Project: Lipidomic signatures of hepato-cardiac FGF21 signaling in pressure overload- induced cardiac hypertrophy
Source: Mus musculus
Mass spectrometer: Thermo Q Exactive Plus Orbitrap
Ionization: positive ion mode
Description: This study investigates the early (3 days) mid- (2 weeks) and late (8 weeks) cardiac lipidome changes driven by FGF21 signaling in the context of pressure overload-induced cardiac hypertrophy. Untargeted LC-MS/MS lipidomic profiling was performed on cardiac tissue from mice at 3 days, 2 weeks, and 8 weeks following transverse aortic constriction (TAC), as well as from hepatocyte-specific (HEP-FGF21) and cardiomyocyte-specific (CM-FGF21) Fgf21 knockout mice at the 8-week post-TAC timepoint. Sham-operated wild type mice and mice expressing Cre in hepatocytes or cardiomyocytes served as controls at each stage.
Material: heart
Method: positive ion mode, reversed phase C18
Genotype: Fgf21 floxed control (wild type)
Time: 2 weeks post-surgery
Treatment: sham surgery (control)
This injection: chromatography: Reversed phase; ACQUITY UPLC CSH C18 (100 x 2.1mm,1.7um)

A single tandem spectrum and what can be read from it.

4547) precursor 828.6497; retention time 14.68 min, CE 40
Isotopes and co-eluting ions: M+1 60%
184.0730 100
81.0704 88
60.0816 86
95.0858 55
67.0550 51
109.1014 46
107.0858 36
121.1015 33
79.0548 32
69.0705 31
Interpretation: Precursor ion composition C47H91NO8P+; no structure assigned.
Peak assignments: m/z 184.0730 C5H15NO4P+; m/z 121.1015 C9H13+; m/z 109.1014 C8H13+; m/z 107.0858 C8H11+; m/z 95.0858 C7H11+; m/z 81.0704 C6H9+; m/z 79.0548 C6H7+; m/z 69.0705 C5H9+; m/z 67.0550 C5H7+; m/z 60.0816 C3H10N+
